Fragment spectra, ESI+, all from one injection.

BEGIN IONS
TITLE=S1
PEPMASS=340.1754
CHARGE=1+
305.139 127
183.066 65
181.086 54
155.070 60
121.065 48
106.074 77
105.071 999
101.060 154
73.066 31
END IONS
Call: Ion C17H26NO6+, likely [M+NH4]+ of C17H22O6; structure open. Retention 9.7 min.
Fragment ions: 305.139 = C17H21O5+ loss of H2O + NH3; 183.066 = C9H11O4+; 181.086 = C10H13O3+; 155.070 = C8H11O3+; 105.071 = C8H9+; 101.060 = C5H9O2+

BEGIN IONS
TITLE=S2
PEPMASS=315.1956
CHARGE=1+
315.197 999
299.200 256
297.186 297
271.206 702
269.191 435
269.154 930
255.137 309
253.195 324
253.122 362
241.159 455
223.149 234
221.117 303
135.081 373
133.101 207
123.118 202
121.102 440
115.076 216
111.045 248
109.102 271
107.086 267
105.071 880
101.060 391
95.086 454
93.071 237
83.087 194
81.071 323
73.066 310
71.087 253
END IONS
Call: The ion is C20H27O3+. Retention 10.0 min.
Fragment ions: 315.197 = precursor; 297.186 = C20H25O2+ loss of H2O; 271.206 = C19H27O+ loss of CO2; 269.191 = C19H25O+ loss of CH2O2; 269.154 = C18H21O2+ loss of C2H6O; 253.195 = C19H25+ loss of CH2O3; 253.122 = C17H17O2+ loss of C3H10O; 241.159 = C17H21O+ loss of C3H6O2; 223.149 = C17H19+ loss of C3H8O3; 221.117 = C13H17O3+ loss of C7H10; 133.101 = C10H13+; 123.118 = C9H15+; 121.102 = C9H13+; 115.076 = C6H11O2+; 111.045 = C6H7O2+; 109.102 = C8H13+; 107.086 = C8H11+; 105.071 = C8H9+; 101.060 = C5H9O2+; 95.086 = C7H11+; 93.071 = C7H9+; 83.087 = C6H11+; 81.071 = C6H9+; 73.066 = C4H9O+; 71.087 = C5H11+

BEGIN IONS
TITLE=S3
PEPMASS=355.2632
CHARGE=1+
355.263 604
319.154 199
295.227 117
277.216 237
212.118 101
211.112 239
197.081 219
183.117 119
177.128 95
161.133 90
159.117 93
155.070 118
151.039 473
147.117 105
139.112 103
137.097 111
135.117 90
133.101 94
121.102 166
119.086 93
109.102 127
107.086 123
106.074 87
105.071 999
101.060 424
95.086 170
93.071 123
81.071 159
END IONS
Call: The ion is C24H35O2+. Retention 9.9 min.
Fragment ions: 355.263 = precursor; 277.216 = C18H29O2+ loss of C6H6; 211.112 = C15H15O+; 183.117 = C14H15+; 177.128 = C12H17O+; 161.133 = C12H17+; 159.117 = C12H15+; 147.117 = C11H15+; 139.112 = C9H15O+; 137.097 = C9H13O+; 135.117 = C10H15+; 133.101 = C10H13+; 121.102 = C9H13+; 119.086 = C9H11+; 109.102 = C8H13+; 107.086 = C8H11+; 105.071 = C8H9+; 101.060 = C5H9O2+; 95.086 = C7H11+; 93.071 = C7H9+; 81.071 = C6H9+

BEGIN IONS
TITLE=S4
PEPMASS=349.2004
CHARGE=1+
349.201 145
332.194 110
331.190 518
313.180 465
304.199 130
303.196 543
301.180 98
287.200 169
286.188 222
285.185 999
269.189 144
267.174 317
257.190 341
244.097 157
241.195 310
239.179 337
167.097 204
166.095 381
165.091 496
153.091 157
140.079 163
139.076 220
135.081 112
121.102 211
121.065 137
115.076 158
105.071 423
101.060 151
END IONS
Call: The ion is C20H29O5+. Retention 9.9 min.
Fragment ions: 349.201 = precursor; 331.190 = C20H27O4+ loss of H2O; 313.180 = C20H25O3+ loss of 2 H2O; 303.196 = C19H27O3+ loss of CH2O2; 301.180 = C19H25O3+ loss of CH4O2; 285.185 = C19H25O2+ loss of CH2O2 + H2O; 269.189 = C19H25O+ loss of CH4O4; 267.174 = C19H23O+ loss of CH6O4; 257.190 = C18H25O+ loss of C2H4O4; 241.195 = C18H25+; 239.179 = C18H23+; 165.091 = C10H13O2+; 153.091 = C9H13O2+; 139.076 = C8H11O2+; 121.102 = C9H13+; 115.076 = C6H11O2+; 105.071 = C8H9+; 101.060 = C5H9O2+

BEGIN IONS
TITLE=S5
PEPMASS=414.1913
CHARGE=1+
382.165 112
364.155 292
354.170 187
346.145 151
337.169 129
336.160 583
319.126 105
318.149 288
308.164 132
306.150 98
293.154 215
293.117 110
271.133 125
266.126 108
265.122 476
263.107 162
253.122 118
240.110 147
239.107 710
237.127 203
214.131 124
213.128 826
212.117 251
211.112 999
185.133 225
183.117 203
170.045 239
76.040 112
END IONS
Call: Ion C23H28NO6+, likely [M+H]+ of C23H27NO6; structure open. Retention 9.7 min.
Fragment ions: 382.165 = C22H24NO5+ loss of CH4O; 364.155 = C22H22NO4+ loss of CH6O2; 354.170 = C21H24NO4+ loss of C2H4O2; 346.145 = C22H20NO3+ loss of CH8O3; 337.169 = C21H23NO3+•; 336.160 = C21H22NO3+ loss of C2H6O3; 318.149 = C21H20NO2+ loss of C2H8O4; 308.164 = C20H22NO2+; 306.150 = C20H20NO2+; 293.154 = C20H21O2+; 293.117 = C19H17O3+; 271.133 = C17H19O3+; 265.122 = C18H17O2+; 263.107 = C18H15O2+; 253.122 = C17H17O2+; 239.107 = C16H15O2+; 237.127 = C17H17O+; 213.128 = C15H17O+; 211.112 = C15H15O+; 185.133 = C14H17+; 183.117 = C14H15+; 170.045 = C7H8NO4+; 76.040 = C2H6NO2+

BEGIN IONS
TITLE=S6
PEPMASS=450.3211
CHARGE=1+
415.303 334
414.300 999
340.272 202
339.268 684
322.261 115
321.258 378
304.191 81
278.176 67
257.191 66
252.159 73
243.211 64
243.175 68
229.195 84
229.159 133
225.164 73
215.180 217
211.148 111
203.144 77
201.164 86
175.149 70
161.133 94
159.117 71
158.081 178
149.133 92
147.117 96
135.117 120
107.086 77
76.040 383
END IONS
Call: [M+H]+ of C26H43NO5: Glycoursodeoxycholic acid, CC(CCC(=O)NCC(=O)O)C1CCC2C3C(O)CC4CC(O)CCC4(C)C3CCC12C, or an isomer much like it. Retention 9.6 min.
Fragment ions: 414.300 = C26H40NO3+ loss of 2 H2O; 339.268 = C24H35O+; 321.258 = C24H33+; 304.191 = C18H26NO3+; 278.176 = C16H24NO3+; 257.191 = C18H25O+; 252.159 = C14H22NO3+; 243.211 = C18H27+; 243.175 = C17H23O+; 229.195 = C17H25+; 229.159 = C16H21O+; 225.164 = C17H21+; 215.180 = C16H23+; 211.148 = C16H19+; 203.144 = C14H19O+; 201.164 = C15H21+; 175.149 = C13H19+; 161.133 = C12H17+; 159.117 = C12H15+; 158.081 = C7H12NO3+; 149.133 = C11H17+; 147.117 = C11H15+; 135.117 = C10H15+; 107.086 = C8H11+; 76.040 = C2H6NO2+
Candidates for C26H43NO5 [M+H]+, with the chance of each: Glycoursodeoxycholic acid, CC(CCC(=O)NCC(=O)O)C1CCC2C3C(O)CC4CC(O)CCC4(C)C3CCC12C 35%; glycodeoxycholic acid, CC(CCC(=O)NCC(=O)O)C1CCC2C3CCC4CC(O)CCC4(C)C3CC(O)C12C 10%; Glycohyodeoxycholic acid, CC(CCC(=O)NCC(=O)O)C1CCC2C3CC(O)C4CC(O)CCC4(C)C3CCC12C 5%; not listed 50%

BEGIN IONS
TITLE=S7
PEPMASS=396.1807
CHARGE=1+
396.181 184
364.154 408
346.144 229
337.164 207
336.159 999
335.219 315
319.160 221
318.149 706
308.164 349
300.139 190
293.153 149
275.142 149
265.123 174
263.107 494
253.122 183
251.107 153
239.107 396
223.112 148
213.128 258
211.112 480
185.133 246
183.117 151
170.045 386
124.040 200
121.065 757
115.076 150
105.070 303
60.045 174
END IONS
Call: The ion is C23H26NO5+. Retention 9.9 min.
Fragment ions: 396.181 = precursor; 364.154 = C22H22NO4+ loss of CH4O; 346.144 = C22H20NO3+ loss of CH6O2; 336.159 = C21H22NO3+ loss of C2H4O2; 318.149 = C21H20NO2+ loss of C2H6O3; 308.164 = C20H22NO2+ loss of C3H4O3; 300.139 = C21H18NO+ loss of C2H8O4; 293.153 = C20H21O2+; 265.123 = C18H17O2+; 263.107 = C18H15O2+; 253.122 = C17H17O2+; 251.107 = C17H15O2+; 239.107 = C16H15O2+; 223.112 = C16H15O+; 213.128 = C15H17O+; 211.112 = C15H15O+; 185.133 = C14H17+; 183.117 = C14H15+; 170.045 = C7H8NO4+; 124.040 = C6H6NO2+; 115.076 = C6H11O2+; 105.070 = C8H9+; 60.045 = C2H6NO+

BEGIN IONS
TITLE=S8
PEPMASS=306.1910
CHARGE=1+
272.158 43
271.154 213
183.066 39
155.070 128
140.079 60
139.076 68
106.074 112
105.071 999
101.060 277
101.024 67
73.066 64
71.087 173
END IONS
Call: Ion C14H28NO6+, likely [M+NH4]+ of C14H24O6; structure open. Retention 9.8 min.
Fragment ions: 271.154 = C14H23O5+ loss of H2O + NH3; 155.070 = C8H11O3+; 139.076 = C8H11O2+; 105.071 = C8H9+; 101.060 = C5H9O2+; 101.024 = C4H5O3+; 73.066 = C4H9O+; 71.087 = C5H11+

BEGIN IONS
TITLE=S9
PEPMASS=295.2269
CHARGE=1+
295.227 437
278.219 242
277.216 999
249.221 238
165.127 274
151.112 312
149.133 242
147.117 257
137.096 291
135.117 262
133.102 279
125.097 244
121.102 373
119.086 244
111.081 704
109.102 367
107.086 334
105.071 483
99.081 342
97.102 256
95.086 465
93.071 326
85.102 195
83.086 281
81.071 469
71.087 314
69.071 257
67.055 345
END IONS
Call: The ion is C18H31O3+. Retention 10.0 min.
Fragment ions: 295.227 = precursor; 277.216 = C18H29O2+ loss of H2O; 249.221 = C17H29O+ loss of CH2O2; 165.127 = C11H17O+; 151.112 = C10H15O+; 149.133 = C11H17+; 147.117 = C11H15+; 137.096 = C9H13O+; 135.117 = C10H15+; 133.102 = C10H13+; 125.097 = C8H13O+; 121.102 = C9H13+; 119.086 = C9H11+; 111.081 = C7H11O+; 109.102 = C8H13+; 107.086 = C8H11+; 105.071 = C8H9+; 99.081 = C6H11O+; 97.102 = C7H13+; 95.086 = C7H11+; 93.071 = C7H9+; 85.102 = C6H13+; 83.086 = C6H11+; 81.071 = C6H9+; 71.087 = C5H11+; 69.071 = C5H9+; 67.055 = C5H7+

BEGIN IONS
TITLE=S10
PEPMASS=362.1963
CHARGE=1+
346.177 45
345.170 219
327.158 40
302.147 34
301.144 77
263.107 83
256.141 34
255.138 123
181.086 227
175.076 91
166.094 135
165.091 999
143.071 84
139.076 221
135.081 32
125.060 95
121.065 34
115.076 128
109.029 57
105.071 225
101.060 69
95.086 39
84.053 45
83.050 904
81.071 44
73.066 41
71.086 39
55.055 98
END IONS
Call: Ion C20H28NO5+, likely [M+NH4]+ of C20H24O5; structure open. Retention 9.9 min.
Fragment ions: 345.170 = C20H25O5+ loss of NH3; 301.144 = C18H21O4+ loss of C2H7NO; 263.107 = C18H15O2+ loss of C2H13NO3; 255.138 = C17H19O2+; 181.086 = C10H13O3+; 175.076 = C11H11O2+; 165.091 = C10H13O2+; 143.071 = C7H11O3+; 139.076 = C8H11O2+; 125.060 = C7H9O2+; 115.076 = C6H11O2+; 109.029 = C6H5O2+; 105.071 = C8H9+; 101.060 = C5H9O2+; 83.050 = C5H7O+; 81.071 = C6H9+; 73.066 = C4H9O+; 55.055 = C4H7+

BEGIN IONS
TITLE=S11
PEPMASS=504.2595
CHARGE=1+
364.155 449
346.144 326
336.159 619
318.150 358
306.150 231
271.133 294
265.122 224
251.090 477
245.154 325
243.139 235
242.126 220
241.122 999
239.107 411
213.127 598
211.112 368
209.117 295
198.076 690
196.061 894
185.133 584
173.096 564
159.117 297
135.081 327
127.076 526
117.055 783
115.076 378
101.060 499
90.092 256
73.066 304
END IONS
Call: Ion C27H38NO8+, likely [M+H]+ of C27H37NO8; structure open. Retention 10.0 min.
Fragment ions: 364.155 = C19H24O7+•; 336.159 = C18H24O6+•; 271.133 = C17H19O3+; 265.122 = C18H17O2+; 245.154 = C16H21O2+; 243.139 = C16H19O2+; 241.122 = C16H17O2+; 239.107 = C16H15O2+; 213.127 = C15H17O+; 211.112 = C15H15O+; 209.117 = C12H17O3+; 198.076 = C9H12NO4+; 196.061 = C9H10NO4+; 185.133 = C14H17+; 173.096 = C12H13O+; 159.117 = C12H15+; 127.076 = C7H11O2+; 117.055 = C5H9O3+; 115.076 = C6H11O2+; 101.060 = C5H9O2+; 90.092 = C4H12NO+; 73.066 = C4H9O+

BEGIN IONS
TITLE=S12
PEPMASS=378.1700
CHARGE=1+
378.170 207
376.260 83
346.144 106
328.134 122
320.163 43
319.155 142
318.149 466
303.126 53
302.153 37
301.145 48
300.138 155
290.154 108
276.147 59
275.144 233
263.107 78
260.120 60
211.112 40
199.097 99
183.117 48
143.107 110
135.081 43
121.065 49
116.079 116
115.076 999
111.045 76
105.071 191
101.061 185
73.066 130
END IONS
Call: The ion is C23H24NO4+. This ion alone may not settle the call. Retention 9.7 min.
Fragment ions: 378.170 = precursor; 346.144 = C22H20NO3+ loss of CH4O; 328.134 = C22H18NO2+ loss of CH6O2; 318.149 = C21H20NO2+ loss of C2H4O2; 301.145 = C18H21O4+ loss of C5H3N; 300.138 = C21H18NO+ loss of C2H6O3; 290.154 = C20H20NO+ loss of C3H4O3; 275.144 = C20H19O+; 263.107 = C18H15O2+; 199.097 = C10H15O4+; 183.117 = C14H15+; 143.107 = C8H15O2+; 115.076 = C6H11O2+; 111.045 = C6H7O2+; 105.071 = C8H9+; 101.061 = C5H9O2+; 73.066 = C4H9O+

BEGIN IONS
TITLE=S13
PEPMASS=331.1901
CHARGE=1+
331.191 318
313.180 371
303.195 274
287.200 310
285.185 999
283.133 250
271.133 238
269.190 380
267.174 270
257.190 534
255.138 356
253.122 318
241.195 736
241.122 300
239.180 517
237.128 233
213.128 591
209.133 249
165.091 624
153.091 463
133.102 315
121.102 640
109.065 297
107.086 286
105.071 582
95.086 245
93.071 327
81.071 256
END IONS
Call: The ion is C20H27O4+. Retention 9.6 min.
Fragment ions: 331.191 = precursor; 313.180 = C20H25O3+ loss of H2O; 303.195 = C19H27O3+ loss of CO; 287.200 = C19H27O2+ loss of CO2; 285.185 = C19H25O2+ loss of CH2O2; 283.133 = C18H19O3+ loss of C2H8O; 271.133 = C17H19O3+ loss of C3H8O; 269.190 = C19H25O+ loss of CH2O3; 267.174 = C19H23O+ loss of CH2O2 + H2O; 257.190 = C18H25O+ loss of C2H2O3; 255.138 = C17H19O2+ loss of C3H8O2; 253.122 = C17H17O2+ loss of C3H10O2; 241.195 = C18H25+ loss of C2H2O4; 241.122 = C16H17O2+ loss of C4H10O2; 239.180 = C18H23+ loss of C2H4O4; 237.128 = C17H17O+ loss of C3H10O3; 213.128 = C15H17O+; 209.133 = C16H17+; 165.091 = C10H13O2+; 153.091 = C9H13O2+; 133.102 = C10H13+; 121.102 = C9H13+; 109.065 = C7H9O+; 107.086 = C8H11+; 105.071 = C8H9+; 95.086 = C7H11+; 93.071 = C7H9+; 81.071 = C6H9+

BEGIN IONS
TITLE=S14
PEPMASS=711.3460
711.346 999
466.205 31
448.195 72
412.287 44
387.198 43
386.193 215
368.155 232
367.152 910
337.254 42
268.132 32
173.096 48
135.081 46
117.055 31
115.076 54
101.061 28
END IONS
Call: No annotation. Retention 9.8 min.

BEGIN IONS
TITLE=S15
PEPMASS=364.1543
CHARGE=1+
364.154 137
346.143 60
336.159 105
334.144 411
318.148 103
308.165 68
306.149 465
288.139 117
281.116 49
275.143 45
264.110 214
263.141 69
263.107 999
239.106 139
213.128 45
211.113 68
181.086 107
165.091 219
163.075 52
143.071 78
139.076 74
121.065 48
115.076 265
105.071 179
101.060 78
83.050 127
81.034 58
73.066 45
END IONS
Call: Ion formula probably C22H22NO4+. Retention 9.7 min.
Fragment ions: 364.154 = precursor; 346.143 = C22H20NO3+ loss of H2O; 336.159 = C21H22NO3+ loss of CO; 334.144 = C21H20NO3+ loss of CH2O; 318.148 = C21H20NO2+ loss of CH2O2; 308.165 = C20H22NO2+ loss of C2O2; 306.149 = C20H20NO2+ loss of C2H2O2; 288.139 = C20H18NO+ loss of C2H4O3; 275.143 = C20H19O+ loss of C2H3NO3; 263.107 = C18H15O2+; 239.106 = C16H15O2+; 213.128 = C15H17O+; 211.113 = C15H15O+; 181.086 = C10H13O3+; 165.091 = C10H13O2+; 163.075 = C10H11O2+; 143.071 = C7H11O3+; 139.076 = C8H11O2+; 115.076 = C6H11O2+; 105.071 = C8H9+; 101.060 = C5H9O2+; 83.050 = C5H7O+; 81.034 = C5H5O+; 73.066 = C4H9O+

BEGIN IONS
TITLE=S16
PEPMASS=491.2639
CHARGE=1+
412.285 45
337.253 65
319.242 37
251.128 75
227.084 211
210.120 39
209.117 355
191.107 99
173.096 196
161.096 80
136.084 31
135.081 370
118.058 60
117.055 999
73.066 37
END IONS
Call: Ion C27H39O8+, likely [M+H]+ of C27H38O8; structure open. Retention 9.7 min.
Fragment ions: 337.253 = C24H33O+; 251.128 = C14H19O4+; 209.117 = C12H17O3+; 191.107 = C12H15O2+; 173.096 = C12H13O+; 161.096 = C11H13O+; 117.055 = C5H9O3+

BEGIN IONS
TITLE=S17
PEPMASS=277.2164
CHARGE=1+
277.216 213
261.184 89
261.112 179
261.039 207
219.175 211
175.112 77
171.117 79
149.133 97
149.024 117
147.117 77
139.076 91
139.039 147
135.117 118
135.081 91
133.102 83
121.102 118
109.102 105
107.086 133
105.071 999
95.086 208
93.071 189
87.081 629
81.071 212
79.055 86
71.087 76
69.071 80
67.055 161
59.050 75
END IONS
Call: The ion is C18H29O2+. Possibly formed in the source. Retention 9.7 min.
Fragment ions: 277.216 = precursor; 261.184 = C17H25O2+ loss of CH4; 219.175 = C15H23O+ loss of C3H6O; 175.112 = C12H15O+; 149.133 = C11H17+; 147.117 = C11H15+; 139.076 = C8H11O2+; 135.117 = C10H15+; 133.102 = C10H13+; 121.102 = C9H13+; 109.102 = C8H13+; 107.086 = C8H11+; 105.071 = C8H9+; 95.086 = C7H11+; 93.071 = C7H9+; 87.081 = C5H11O+; 81.071 = C6H9+; 79.055 = C6H7+; 71.087 = C5H11+; 69.071 = C5H9+; 67.055 = C5H7+; 59.050 = C3H7O+

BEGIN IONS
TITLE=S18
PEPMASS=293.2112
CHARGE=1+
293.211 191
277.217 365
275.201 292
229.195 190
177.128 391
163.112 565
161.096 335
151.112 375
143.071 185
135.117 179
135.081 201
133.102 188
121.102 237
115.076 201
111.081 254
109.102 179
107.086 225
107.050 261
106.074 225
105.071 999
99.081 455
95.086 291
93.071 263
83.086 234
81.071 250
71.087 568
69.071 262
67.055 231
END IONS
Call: The ion is C18H29O3+. Retention 10.1 min.
Fragment ions: 293.211 = precursor; 275.201 = C18H27O2+ loss of H2O; 229.195 = C17H25+ loss of CH2O2 + H2O; 177.128 = C12H17O+; 163.112 = C11H15O+; 161.096 = C11H13O+; 151.112 = C10H15O+; 143.071 = C7H11O3+; 135.117 = C10H15+; 133.102 = C10H13+; 121.102 = C9H13+; 115.076 = C6H11O2+; 111.081 = C7H11O+; 109.102 = C8H13+; 107.086 = C8H11+; 107.050 = C7H7O+; 105.071 = C8H9+; 99.081 = C6H11O+; 95.086 = C7H11+; 93.071 = C7H9+; 83.086 = C6H11+; 81.071 = C6H9+; 71.087 = C5H11+; 69.071 = C5H9+; 67.055 = C5H7+

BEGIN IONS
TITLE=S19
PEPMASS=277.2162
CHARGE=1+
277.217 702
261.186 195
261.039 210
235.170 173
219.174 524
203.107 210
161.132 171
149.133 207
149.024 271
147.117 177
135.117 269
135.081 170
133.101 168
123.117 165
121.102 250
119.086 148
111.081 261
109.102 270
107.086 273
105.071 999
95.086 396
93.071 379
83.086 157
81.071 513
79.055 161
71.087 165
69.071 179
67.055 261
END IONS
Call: The ion is C18H29O2+. Retention 9.9 min.
Fragment ions: 277.217 = precursor; 261.186 = C17H25O2+ loss of CH4; 235.170 = C15H23O2+ loss of C3H6; 219.174 = C15H23O+ loss of C3H6O; 161.132 = C12H17+; 149.133 = C11H17+; 147.117 = C11H15+; 135.117 = C10H15+; 133.101 = C10H13+; 123.117 = C9H15+; 121.102 = C9H13+; 119.086 = C9H11+; 111.081 = C7H11O+; 109.102 = C8H13+; 107.086 = C8H11+; 105.071 = C8H9+; 95.086 = C7H11+; 93.071 = C7H9+; 83.086 = C6H11+; 81.071 = C6H9+; 79.055 = C6H7+; 71.087 = C5H11+; 69.071 = C5H9+; 67.055 = C5H7+

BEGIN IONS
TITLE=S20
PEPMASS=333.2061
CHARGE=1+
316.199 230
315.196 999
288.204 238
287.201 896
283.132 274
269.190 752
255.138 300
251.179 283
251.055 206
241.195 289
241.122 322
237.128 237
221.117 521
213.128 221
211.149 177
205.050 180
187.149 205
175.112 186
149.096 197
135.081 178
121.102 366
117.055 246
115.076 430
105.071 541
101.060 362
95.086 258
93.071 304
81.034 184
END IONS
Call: Level 4: C20H29O4+. Retention 10.0 min.
Fragment ions: 315.196 = C20H27O3+ loss of H2O; 287.201 = C19H27O2+ loss of CH2O2; 269.190 = C19H25O+ loss of CH2O2 + H2O; 255.138 = C17H19O2+ loss of C3H10O2; 251.179 = C19H23+ loss of CH6O4; 241.195 = C18H25+ loss of C2H4O4; 237.128 = C17H17O+ loss of C3H12O3; 221.117 = C13H17O3+; 213.128 = C15H17O+; 211.149 = C16H19+; 205.050 = C11H9O4+; 187.149 = C14H19+; 175.112 = C12H15O+; 149.096 = C10H13O+; 121.102 = C9H13+; 117.055 = C5H9O3+; 115.076 = C6H11O2+; 105.071 = C8H9+; 101.060 = C5H9O2+; 95.086 = C7H11+; 93.071 = C7H9+; 81.034 = C5H5O+

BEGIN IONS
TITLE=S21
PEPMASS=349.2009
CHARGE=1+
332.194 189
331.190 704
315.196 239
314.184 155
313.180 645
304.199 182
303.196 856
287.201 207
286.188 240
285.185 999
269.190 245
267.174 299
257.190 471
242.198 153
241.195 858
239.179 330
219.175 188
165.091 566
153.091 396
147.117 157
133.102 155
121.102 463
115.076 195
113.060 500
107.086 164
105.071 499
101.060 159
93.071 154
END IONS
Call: The ion is C20H29O5+. Retention 9.7 min.
Fragment ions: 331.190 = C20H27O4+ loss of H2O; 313.180 = C20H25O3+ loss of 2 H2O; 303.196 = C19H27O3+ loss of CH2O2; 287.201 = C19H27O2+ loss of CH2O3; 285.185 = C19H25O2+ loss of CH2O2 + H2O; 269.190 = C19H25O+ loss of CH4O4; 267.174 = C19H23O+ loss of CH6O4; 257.190 = C18H25O+ loss of C2H4O4; 241.195 = C18H25+; 239.179 = C18H23+; 219.175 = C15H23O+; 165.091 = C10H13O2+; 153.091 = C9H13O2+; 147.117 = C11H15+; 133.102 = C10H13+; 121.102 = C9H13+; 115.076 = C6H11O2+; 113.060 = C6H9O2+; 107.086 = C8H11+; 105.071 = C8H9+; 101.060 = C5H9O2+; 93.071 = C7H9+

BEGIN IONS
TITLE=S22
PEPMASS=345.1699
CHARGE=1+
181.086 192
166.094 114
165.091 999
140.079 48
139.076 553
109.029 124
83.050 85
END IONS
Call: The ion is C20H25O5+. Retention 9.9 min.
Fragment ions: 181.086 = C10H13O3+; 165.091 = C10H13O2+; 139.076 = C8H11O2+; 109.029 = C6H5O2+; 83.050 = C5H7O+

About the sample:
Organism: Fusarium fujikuroi
Acquired on: Q Exactive
Medium: low-nitrogen ICI medium (6 mM NH4NO3)
Material: culture extract
Treatment: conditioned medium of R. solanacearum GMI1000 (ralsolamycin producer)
Title: Fusarium
